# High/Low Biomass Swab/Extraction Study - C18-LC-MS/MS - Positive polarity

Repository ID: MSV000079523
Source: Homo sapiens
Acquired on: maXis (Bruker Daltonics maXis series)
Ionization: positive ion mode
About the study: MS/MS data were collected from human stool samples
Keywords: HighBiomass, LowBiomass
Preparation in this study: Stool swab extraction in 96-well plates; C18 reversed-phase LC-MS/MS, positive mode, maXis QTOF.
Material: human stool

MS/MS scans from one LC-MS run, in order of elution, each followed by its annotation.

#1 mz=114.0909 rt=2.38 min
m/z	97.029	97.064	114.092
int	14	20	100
ann	-	C6H9O+ (loss of NH3)	precursor
Annotation?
The ion is C6H12NO+. Confidence 0.95.

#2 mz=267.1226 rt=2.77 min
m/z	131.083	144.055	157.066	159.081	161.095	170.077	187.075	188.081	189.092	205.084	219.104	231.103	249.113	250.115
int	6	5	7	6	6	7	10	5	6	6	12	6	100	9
ann	-	-	C11H9O+	C11H11O+	-	-	C12H11O2+ (loss of C2H8O3)	-	C12H13O2+ (loss of C2H6O3)	C12H13O3+ (loss of C2H6O2)	C13H15O3+ (loss of CH4O2)	C14H15O3+ (loss of 2 H2O)	C14H17O4+ (loss of H2O)	-
Which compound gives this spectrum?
Ion C14H19O5+, likely [M+H]+ of C14H18O5; structure open. Confidence 0.91.

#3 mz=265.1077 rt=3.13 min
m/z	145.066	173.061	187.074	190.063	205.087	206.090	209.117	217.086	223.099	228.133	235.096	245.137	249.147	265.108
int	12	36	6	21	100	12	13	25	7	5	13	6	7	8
ann	C10H9O+	C11H9O2+ (loss of C3H8O3)	C12H11O2+ (loss of C2H6O3)	-	C12H13O3+ (loss of C2H4O2)	-	C12H17O3+ (loss of C2O2)	C13H13O3+ (loss of CH4O2)	-	-	C13H15O4+ (loss of CH2O)	-	-	precursor
Annotation?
The ion is C14H17O5+. Confidence 1.00.

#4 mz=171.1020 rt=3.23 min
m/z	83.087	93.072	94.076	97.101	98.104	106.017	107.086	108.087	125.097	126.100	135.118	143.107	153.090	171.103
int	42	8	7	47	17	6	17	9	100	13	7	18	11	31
ann	C6H11+ (loss of C3H4O3)	-	-	C7H13+ (loss of C2H2O3)	-	-	C8H11+ (loss of CH2O2 + H2O)	-	C8H13O+ (loss of CH2O2)	-	-	C8H15O2+ (loss of CO)	C9H13O2+ (loss of H2O)	precursor
What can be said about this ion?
The ion is C9H15O3+. Confidence 0.98.

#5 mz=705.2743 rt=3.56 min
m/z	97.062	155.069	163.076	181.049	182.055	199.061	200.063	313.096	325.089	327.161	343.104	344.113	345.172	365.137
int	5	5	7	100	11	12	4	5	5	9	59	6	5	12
ann	-	C8H11O3+	C10H11O2+	C9H9O4+	-	C9H11O5+	-	-	-	C20H23O4+	C15H19O9+	-	C20H25O5+	C22H21O5+
Annotation?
Ion C35H45O15+, likely [M+H]+ of C35H44O15; structure open. Class: Lignan glycosides. Confidence 0.94.
Candidates for C35H44O15 [M+H]+, with the chance of each: COc1cc(CC(CO)C(CO)Cc2ccc(OC3OC(COC(=O)c4cc(OC)c(O)c(OC)c4)C(O)C(O)C3O)c(OC)c2)ccc1O (in silico) (0.16); none of these (0.84)

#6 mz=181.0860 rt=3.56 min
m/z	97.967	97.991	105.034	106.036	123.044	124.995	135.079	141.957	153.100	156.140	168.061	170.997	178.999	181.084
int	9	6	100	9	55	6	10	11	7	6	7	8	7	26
ann	-	-	C7H5O+ (loss of C3H8O2)	-	C7H7O2+ (loss of C3H6O)	-	C9H11O+ (loss of CH2O2)	-	-	-	-	-	-	-
What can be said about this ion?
Ion C10H13O3+, likely [M+H]+ of C10H12O3; structure open. Class: Benzene and substituted derivatives. Confidence 0.97.
Candidates for C10H12O3 [M+H]+, with the chance of each: 2-hydroxypropyl benzoate, CC(O)COC(=O)c1ccccc1 (0.38); 3-hydroxypropyl benzoate, O=C(OCCCO)c1ccccc1 (0.03); none of these (0.59)

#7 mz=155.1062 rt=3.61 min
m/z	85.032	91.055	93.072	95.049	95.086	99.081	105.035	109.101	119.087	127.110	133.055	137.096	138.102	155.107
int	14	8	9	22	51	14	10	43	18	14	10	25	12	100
ann	-	C7H7+ (loss of C2H8O2)	-	C6H7O+ (loss of C3H8O)	C7H11+ (loss of C2H4O2)	C6H11O+ (loss of C3H4O)	-	C8H13+ (loss of CH2O2)	C9H11+ (loss of 2 H2O)	-	-	C9H13O+ (loss of H2O)	-	precursor
Annotation?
Ion C9H15O2+, likely [M+H]+ of C9H14O2; structure open. Class: Lactones. Confidence 0.93.
Candidates for C9H14O2 [M+H]+, with the chance of each: Octahydrocoumarin, trans-(-)-, O=C1CCC2CCCCC2O1 (0.33); 5-pent-1-enyloxolan-2-one, CCCC=CC1CCC(=O)O1 (0.18); 5-(3-methylbut-1-enyl)oxolan-2-one, CC(C)C=CC1CCC(=O)O1 (0.05); 5-(2,2-dimethylcyclopropyl)oxolan-2-one, CC1(C)CC1C1CCC(=O)O1 (0.03); none of these (0.41)

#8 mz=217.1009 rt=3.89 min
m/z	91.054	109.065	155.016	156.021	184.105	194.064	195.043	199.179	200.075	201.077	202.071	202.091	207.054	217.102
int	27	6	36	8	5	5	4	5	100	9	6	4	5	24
ann	C7H7+	C7H9O+	-	-	-	-	-	-	C9H14NO2S+ (loss of NH3)	-	-	-	-	precursor
What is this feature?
Ion C9H17N2O2S+, likely [M+NH4]+ of C9H13NO2S; structure open. Class: Benzene and substituted derivatives. Confidence 0.94.
Candidates for C9H13NO2S [M+NH4]+, with the chance of each: N1,N1,4-trimethylbenzene-1-sulfonamide, Cc1ccc(S(=O)(=O)N(C)C)cc1 (0.10); Ethyl tosylamide, CCNS(=O)(=O)c1ccc(C)cc1 (0.04); none of these (0.86)
